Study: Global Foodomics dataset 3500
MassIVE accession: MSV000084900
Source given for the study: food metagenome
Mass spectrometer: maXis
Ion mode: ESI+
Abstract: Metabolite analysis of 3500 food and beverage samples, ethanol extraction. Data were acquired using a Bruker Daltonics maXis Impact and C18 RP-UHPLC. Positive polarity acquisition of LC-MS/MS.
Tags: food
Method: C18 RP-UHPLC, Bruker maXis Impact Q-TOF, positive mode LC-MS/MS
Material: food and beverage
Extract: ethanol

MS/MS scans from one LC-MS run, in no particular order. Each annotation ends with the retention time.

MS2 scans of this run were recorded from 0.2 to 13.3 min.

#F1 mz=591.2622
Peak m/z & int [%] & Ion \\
84.0451 & 21 & C4H6NO+ \\
101.0718 & 54 & C4H9N2O+ \\
102.0559 & 9 & C4H8NO2+ \\
133.0585 & 14 &  \\
181.0600 & 14 & C6H7N5O2+• \\
197.1288 & 29 & C10H17N2O2+ \\
199.0704 & 34 & C6H9N5O3+• \\
201.1236 & 15 & C9H17N2O3+ \\
209.0521 & 11 & C4H9N4O6+ \\
214.1554 & 8 & C10H20N3O2+ \\
216.0980 & 9 & C8H14N3O4+ \\
217.0810 & 15 & C6H11N5O4+• \\
219.1313 & 10 &  \\
226.0800 & 18 &  \\
227.0671 & 71 & C9H11N2O5+ \\
229.1197 & 31 &  \\
242.1522 & 10 &  \\
244.0935 & 88 & C9H14N3O5+ \\
245.0788 & 20 & C10H9N6O2+ \\
262.1041 & 27 & C9H16N3O6+ \\
312.1591 & 14 &  \\
327.1311 & 21 & C13H19N4O6+ \\
328.1888 & 8 &  \\
329.1829 & 17 & C14H25N4O5+ \\
337.1099 & 13 &  \\
338.0962 & 8 &  \\
345.1433 & 11 & C15H23NO8+• \\
355.1244 & 81 &  \\
356.1281 & 24 &  \\
373.1350 & 100 &  \\
374.1390 & 20 &  \\
405.1808 & 8 &  \\
423.1871 & 13 &  \\
458.2258 & 11 &  \\
486.2189 & 18 & C20H32N5O9+ \\
487.2152 & 9 & C19H31N6O9+ \\
#F2 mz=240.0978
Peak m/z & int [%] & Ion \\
107.0610 & 11 & C6H7N2+ \\
109.0766 & 4 & C6H9N2+ \\
121.0765 & 8 & C7H9N2+ \\
133.0640 & 5 &  \\
135.0554 & 34 & C7H7N2O+ \\
135.0783 & 8 &  \\
148.0870 & 55 & C8H10N3+ (C2H4O4 lost) \\
149.0920 & 8 &  \\
150.1029 & 31 & C8H12N3+ (C2H2O4 lost) \\
163.0740 & 12 & C8H9N3O+• \\
176.0820 & 86 & C9H10N3O+ (CH2O2 + H2O lost) \\
177.0851 & 7 &  \\
194.0926 & 100 & C9H12N3O2+ (CH2O2 lost) \\
195.0956 & 9 &  \\
240.0979 & 15 & C10H14N3O4+ precursor \\
#F3 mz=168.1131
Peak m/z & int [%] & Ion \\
81.0457 & 6 & C4H5N2+ (C4H9NO lost) \\
82.0656 & 8 & C5H8N+ (C3H6N2O lost) \\
83.0633 & 5 &  \\
84.0817 & 15 & C5H10N+ (C3H4N2O lost) \\
91.0562 & 5 &  \\
94.0404 & 6 & C4H4N3+ (C4H10O lost) \\
95.0609 & 70 & C5H7N2+ (C3H7NO lost) \\
96.0217 & 4 &  \\
96.0693 & 79 &  \\
97.0763 & 12 & C5H9N2+ (C3H5NO lost) \\
103.0547 & 24 &  \\
109.0764 & 100 & C6H9N2+ (C2H5NO lost) \\
110.0349 & 8 & C4H4N3O+ (C4H10 lost) \\
110.0742 & 15 &  \\
119.0522 & 4 &  \\
120.0814 & 31 &  \\
121.0795 & 4 &  \\
123.0554 & 49 & C6H7N2O+ (C2H7N lost) \\
124.0506 & 18 & C5H6N3O+ (C3H8 lost) \\
124.0839 & 5 &  \\
125.0707 & 23 & C6H9N2O+ (C2H5N lost) \\
126.0287 & 4 &  \\
126.1040 & 4 &  \\
128.0607 & 4 &  \\
141.0401 & 8 &  \\
144.1379 & 4 &  \\
149.0450 & 55 &  \\
150.0525 & 8 &  \\
152.0086 & 9 &  \\
166.0724 & 15 &  \\
168.1120 & 7 & C8H14N3O+ precursor \\
#F4 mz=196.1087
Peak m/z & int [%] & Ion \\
109.0764 & 22 & C6H9N2+ (C3H5NO2 lost) \\
121.0758 & 4 & C7H9N2+ (C2H5NO2 lost) \\
122.0771 & 5 &  \\
135.0794 & 14 & C7H9N3+• \\
136.0866 & 23 & C7H10N3+ (C2H4O2 lost) \\
137.0948 & 25 & C7H11N3+• \\
150.1028 & 100 & C8H12N3+ (CH2O2 lost) \\
151.1061 & 9 &  \\
196.1079 & 6 & C9H14N3O2+ precursor \\
#F5 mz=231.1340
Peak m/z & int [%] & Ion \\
72.0463 & 30 &  \\
72.0822 & 20 &  \\
85.0120 & 10 &  \\
112.0194 & 7 &  \\
113.0067 & 16 &  \\
114.0557 & 100 & C5H8NO2+ \\
115.0577 & 5 &  \\
118.0872 & 19 & C5H12NO2+ \\
126.0384 & 11 &  \\
126.0909 & 18 & C7H12NO+ \\
131.0167 & 11 &  \\
143.1194 & 6 &  \\
154.0321 & 9 &  \\
172.0431 & 5 &  \\
172.0981 & 4 & C8H14NO3+ (C2H5NO lost) \\
189.1254 & 5 &  \\
190.0526 & 9 &  \\
#F6 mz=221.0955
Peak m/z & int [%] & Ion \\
61.0140 & 11 &  \\
87.0275 & 8 & C4H7S+ \\
98.0597 & 12 & C5H8NO+ \\
102.0554 & 13 & C4H8NO2+ \\
104.0540 & 63 & C4H10NS+ \\
110.0628 & 7 &  \\
127.0861 & 6 & C6H11N2O+ (C2H6O2S lost) \\
133.0319 & 100 & C5H9O2S+ (C3H8N2O lost) \\
134.0338 & 4 &  \\
144.0658 & 18 & C6H10NO3+ (C2H7NS lost) \\
150.0591 & 42 & C5H12NO2S+ (C3H5NO lost) \\
163.0877 & 7 &  \\
#F7 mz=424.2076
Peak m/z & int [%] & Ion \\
86.0974 & 14 & C5H12N+ \\
102.0559 & 5 & C4H8NO2+ \\
119.0484 & 5 &  \\
120.0801 & 5 & C8H10N+ \\
129.1023 & 8 &  \\
136.0758 & 100 & C8H10NO+ \\
137.0786 & 9 &  \\
147.0476 & 4 &  \\
148.0603 & 9 & C5H10NO4+ \\
175.1223 & 4 &  \\
249.1599 & 14 & C14H21N2O2+ \\
311.1262 & 12 & C17H17N3O3+• \\
#F8 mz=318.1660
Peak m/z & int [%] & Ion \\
84.0454 & 23 & C4H6NO+ \\
86.0973 & 33 & C5H12N+ \\
88.0398 & 6 & C3H6NO2+ \\
96.0455 & 12 & C5H6NO+ \\
102.0555 & 69 & C4H8NO2+ \\
113.0732 & 5 &  \\
114.0545 & 8 & C5H8NO2+ \\
115.0879 & 5 &  \\
118.0848 & 5 &  \\
124.0393 & 18 & C6H6NO2+ \\
132.1022 & 48 & C6H14NO2+ \\
141.0663 & 100 & C6H9N2O2+ \\
141.1035 & 16 & C7H13N2O+ \\
142.0519 & 5 &  \\
142.0668 & 6 &  \\
156.1030 & 4 & C8H14NO2+ \\
159.0765 & 70 & C6H11N2O3+ \\
166.0863 & 13 & C9H12NO2+ \\
167.0842 & 6 &  \\
187.0712 & 12 & C7H11N2O4+ \\
187.1076 & 8 & C8H15N2O3+ \\
197.1286 & 12 & C10H17N2O2+ \\
201.1229 & 23 & C9H17N2O3+ \\
212.0906 & 8 &  \\
243.1344 & 6 & C11H19N2O4+ (C2H5NO2 lost) \\
247.1301 & 9 & C10H19N2O5+ (C3H5NO lost) \\
#F9 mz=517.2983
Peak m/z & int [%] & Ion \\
84.0463 & 9 &  \\
84.0829 & 15 &  \\
86.0980 & 60 &  \\
101.0723 & 25 &  \\
102.0554 & 12 & C4H8NO2+ \\
129.0668 & 12 & C5H9N2O2+ \\
129.1020 & 44 &  \\
130.0878 & 8 &  \\
130.1026 & 9 &  \\
131.1203 & 14 &  \\
147.0760 & 10 & C5H11N2O3+ \\
147.1127 & 36 & C6H15N2O2+ \\
148.0612 & 9 &  \\
157.0952 & 10 &  \\
197.1288 & 31 & C10H17N2O2+ \\
201.1288 & 10 & C14H17O+ \\
213.1206 & 13 & C5H17N4O5+ \\
215.1373 & 13 &  \\
225.1252 & 45 &  \\
226.1227 & 9 & C15H16NO+ \\
239.1516 & 11 & C11H19N4O2+ \\
240.1337 & 33 & C9H16N6O2+• \\
241.1228 & 9 & C16H17O2+ \\
242.1508 & 23 & C11H20N3O3+ \\
243.1337 & 29 & C11H19N2O4+ \\
257.1607 & 56 & C11H21N4O3+ \\
258.1446 & 95 & C11H20N3O4+ \\
259.1481 & 15 &  \\
260.1596 & 16 &  \\
275.1711 & 24 & C11H23N4O4+ \\
286.1372 & 10 & C7H20N5O7+ \\
286.1779 & 9 &  \\
353.2149 & 9 & C12H29N6O6+ \\
388.2587 & 18 &  \\
500.2741 & 9 & C22H38N5O8+ (NH3 lost) \\
517.2988 & 100 & C22H41N6O8+ precursor \\
#F10 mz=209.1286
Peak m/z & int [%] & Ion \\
109.0762 & 22 & C6H9N2+ \\
121.0647 & 8 & C8H9O+ (C3H8N2O lost) \\
137.0235 & 10 &  \\
149.1070 & 74 & C9H13N2+ (C2H4O2 lost) \\
150.1153 & 52 & C9H14N2+• \\
151.1185 & 4 &  \\
163.1219 & 3 &  \\
209.1285 & 100 & C11H17N2O2+ precursor \\
#F11 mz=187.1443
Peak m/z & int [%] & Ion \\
86.0974 & 100 & C5H12N+ \\
87.1013 & 10 &  \\
98.0597 & 5 & C5H8NO+ (C4H11NO lost) \\
128.1072 & 50 & C7H14NO+ from *CCCCCNC(C)=O \\
145.1332 & 48 & C7H17N2O+ (C2H2O lost) \\
#F12 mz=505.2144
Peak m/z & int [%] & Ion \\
84.0453 & 12 & C4H6NO+ \\
86.0977 & 31 &  \\
102.0555 & 27 & C4H8NO2+ \\
129.0663 & 10 & C5H9N2O2+ \\
134.0449 & 11 & C4H8NO4+ \\
167.0820 & 21 & C8H11N2O2+ \\
168.0656 & 11 & C8H10NO3+ \\
175.1199 & 4 & C6H15N4O2+ \\
186.0773 & 5 & C8H12NO4+ \\
195.0773 & 23 & C9H11N2O3+ \\
197.1299 & 16 & C10H17N2O2+ \\
201.1233 & 8 & C9H17N2O3+ \\
213.0869 & 28 & C9H13N2O4+ \\
215.1396 & 13 & C10H19N2O3+ \\
225.1239 & 6 & C11H17N2O3+ \\
231.0974 & 100 & C9H15N2O5+ \\
232.0999 & 11 &  \\
241.0806 & 24 &  \\
242.0839 & 5 &  \\
247.1291 & 32 & C10H19N2O5+ \\
248.1310 & 4 &  \\
259.0936 & 63 & C10H15N2O6+ \\
260.0946 & 9 &  \\
308.1616 & 6 & C15H22N3O4+ \\
354.1697 & 6 &  \\
502.2988 & 5 &  \\
#F13 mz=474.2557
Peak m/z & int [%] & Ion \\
86.0982 & 5 &  \\
130.0504 & 21 & C5H8NO3+ \\
141.1025 & 4 & C7H13N2O+ \\
147.0757 & 47 &  \\
156.1022 & 7 & C8H14NO2+ \\
183.1127 & 5 & C9H15N2O2+ \\
201.1236 & 100 & C9H17N2O3+ \\
202.1250 & 9 &  \\
229.1194 & 30 & C10H17N2O4+ \\
246.1445 & 17 & C10H20N3O4+ \\
#F14 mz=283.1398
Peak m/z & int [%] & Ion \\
95.0609 & 8 & C5H7N2+ \\
96.0688 & 28 &  \\
97.0763 & 9 & C5H9N2+ \\
109.0764 & 97 & C6H9N2+ \\
110.0790 & 6 &  \\
114.0557 & 11 & C5H8NO2+ \\
118.0868 & 7 &  \\
124.0869 & 34 & C6H10N3+ \\
125.0719 & 6 & C6H9N2O+ \\
126.1027 & 56 & C6H12N3+ \\
135.0554 & 7 & C7H7N2O+ \\
141.0657 & 6 &  \\
150.1031 & 6 & C8H12N3+ \\
153.0659 & 47 & C7H9N2O2+ \\
162.1027 & 8 &  \\
168.1135 & 8 & C8H14N3O+ \\
170.0925 & 100 & C7H12N3O2+ \\
171.0771 & 15 &  \\
178.0975 & 5 & C9H12N3O+ \\
180.1130 & 28 & C9H14N3O+ \\
197.1393 & 23 & C9H17N4O+ (C3H2O3 lost) \\
224.1029 & 20 & C10H14N3O3+ (C2H5NO lost) \\
239.1501 & 6 & C11H19N4O2+ (CO2 lost) \\
241.1294 & 26 & C10H17N4O3+ (C2H2O lost) \\
283.1395 & 47 & C12H19N4O4+ precursor \\
#F15 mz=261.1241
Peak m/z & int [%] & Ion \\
86.0981 & 6 &  \\
107.0499 & 11 & C7H7O+ \\
121.0766 & 4 & C7H9N2+ \\
129.0662 & 4 & C5H9N2O2+ \\
132.0814 & 8 & C9H10N+ \\
144.0809 & 6 & C10H10N+ \\
149.0714 & 16 & C8H9N2O+ \\
159.0920 & 10 & C10H11N2+ \\
201.1028 & 100 & C12H13N2O+ (C2H4O2 lost) \\
202.1055 & 11 &  \\
243.1121 & 15 &  \\
261.1241 & 8 & C14H17N2O3+ precursor \\
#F16 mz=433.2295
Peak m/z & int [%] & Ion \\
72.0824 & 4 &  \\
74.0614 & 8 &  \\
84.0455 & 5 & C4H6NO+ \\
86.0964 & 25 & C5H12N+ \\
102.0567 & 8 &  \\
110.0720 & 21 & C5H8N3+ \\
127.0861 & 7 & C6H11N2O+ \\
129.0665 & 9 & C5H9N2O2+ \\
141.1021 & 10 & C7H13N2O+ \\
155.0847 & 4 &  \\
170.1188 & 10 & C9H16NO2+ \\
173.0912 & 14 &  \\
186.1246 & 27 & C8H16N3O2+ \\
187.1442 & 5 & C9H19N2O2+ \\
191.1036 & 41 & C7H15N2O4+ \\
197.1279 & 34 &  \\
198.1270 & 5 &  \\
214.1162 & 4 &  \\
215.1400 & 100 & C10H19N2O3+ \\
216.1391 & 15 & C14H18NO+ \\
225.0968 & 4 & C8H17O7+ \\
225.1269 & 5 &  \\
227.1140 & 16 &  \\
243.1333 & 10 &  \\
326.1718 & 5 & C15H24N3O5+ \\

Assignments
F1 (591.2622): C23H39N6O12+; most likely C23H38N6O12 as [M+H]+. No structure assigned. Likely class: Polypeptides. Eluted at 0.6 min.
Candidates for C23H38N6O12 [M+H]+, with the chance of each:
- CCC(C)C(NC(=O)C(CCC(N)=O)NC(=O)C(CC(=O)O)NC(=O)C(N)CCC(=O)O)C(=O)NC(CO)C(=O)O (in silico) (0.11)
- none of these (0.89)
F2 (240.0978): C10H14N3O4+; most likely C10H13N3O4 as [M+H]+. No structure assigned. Eluted at 0.5 min.
F3 (168.1131): The ion is C8H14N3O+. Confidence 0.93. Eluted at 0.3 min.
Candidates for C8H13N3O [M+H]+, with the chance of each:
- CC(=O)N(C)CCc1c[nH]cn1 (in silico) (0.14)
- none of these (0.86)
F4 (196.1087): C9H14N3O2+; most likely C9H13N3O2 as [M+H]+. No structure assigned. Confidence 0.98. Eluted at 0.9 min.
F5 (231.1340): C10H19N2O4+; most likely C10H18N2O4 as [M+H]+. No structure assigned. Eluted at 1.2 min.
Candidates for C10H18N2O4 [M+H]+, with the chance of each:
- 2-(3-acetamidopropanoylamino)-3-methylbutanoic acid, CC(=O)NCCC(=O)NC(C(=O)O)C(C)C (in silico) (0.18)
- none of these (0.82)
F6 (221.0955): C8H17N2O3S+; most likely C8H16N2O3S as [M+H]+. No structure assigned. Confidence 0.98. Eluted at 0.4 min.
Candidates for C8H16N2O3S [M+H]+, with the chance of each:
- Alanyl-methionine, CSCCC(NC(=O)C(C)N)C(=O)O (0.27)
- 2-(3-aminopropanoylamino)-4-methylsulfanylbutanoic acid, CSCCC(NC(=O)CCN)C(=O)O (0.19)
- none of these (0.54)
F7 (424.2076): C20H30N3O7+; most likely C20H29N3O7 as [M+H]+. No structure assigned. Confidence 0.96. Eluted at 1.1 min.
Candidates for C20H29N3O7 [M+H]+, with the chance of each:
- Tyr-Leu-Glu, CC(C)CC(NC(=O)C(N)Cc1ccc(O)cc1)C(=O)NC(CCC(=O)O)C(=O)O (0.49)
- Tyr-Ile-Glu, CCC(C)C(NC(=O)C(N)Cc1ccc(O)cc1)C(=O)NC(CCC(=O)O)C(=O)O (0.05)
- none of these (0.46)
F8 (318.1660): C13H24N3O6+; most likely C13H23N3O6 as [M+H]+. No structure assigned. Eluted at 0.9 min.
Candidates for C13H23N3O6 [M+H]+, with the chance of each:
- Gly-Glu-Leu, CC(C)CC(NC(=O)C(CCC(=O)O)NC(=O)CN)C(=O)O (0.12)
- Gly-Glu-Ile, CCC(C)C(NC(=O)C(CCC(=O)O)NC(=O)CN)C(=O)O (0.08)
- none of these (0.80)
F9 (517.2983): C22H41N6O8+; most likely C22H40N6O8 as [M+H]+. No structure assigned. Confidence 0.97. Eluted at 0.7 min.
F10 (209.1286): The ion is C11H17N2O2+. Eluted at 0.6 min.
F11 (187.1443): Best structure, with high confidence: N-(5-acetamidopentyl)acetamide, CC(=O)NCCCCCNC(C)=O (C9H18N2O2, [M+H]+). Confidence 0.99. Eluted at 0.8 min.
Candidates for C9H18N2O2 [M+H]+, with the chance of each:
- N-(5-acetamidopentyl)acetamide, CC(=O)NCCCCCNC(C)=O (0.99)
- none of these (0.01)
F12 (505.2144): C20H33N4O11+; most likely C20H32N4O11 as [M+H]+. No structure assigned. Eluted at 0.7 min.
Candidates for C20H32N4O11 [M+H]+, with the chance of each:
- CC(C)CC(NC(=O)C(CCC(=O)O)NC(=O)C(N)CCC(=O)O)C(=O)NC(CC(=O)O)C(=O)O (in silico) (0.14)
- CCC(C)C(NC(=O)C(CCC(=O)O)NC(=O)C(N)CCC(=O)O)C(=O)NC(CC(=O)O)C(=O)O (in silico) (0.06)
- none of these (0.80)
F13 (474.2557): The ion is C20H36N5O8+. Eluted at 1.3 min.
F14 (283.1398): Level 3: related to the [M+H]+ ion of Anserine, Cn1cncc1CC(NC(=O)CCN)C(=O)O, with +C2H2O (+42.0106 Da). Likely C12H18N4O4, observed as [M+H]+. The link is tentative. Eluted at 0.3 min.
F15 (261.1241): The ion is C14H17N2O3+. Confidence 0.96. Eluted at 1.1 min.
F16 (433.2295): C18H33N4O8+; most likely C18H32N4O8 as [M+H]+. No structure assigned. Confidence 0.95. Eluted at 1.0 min.
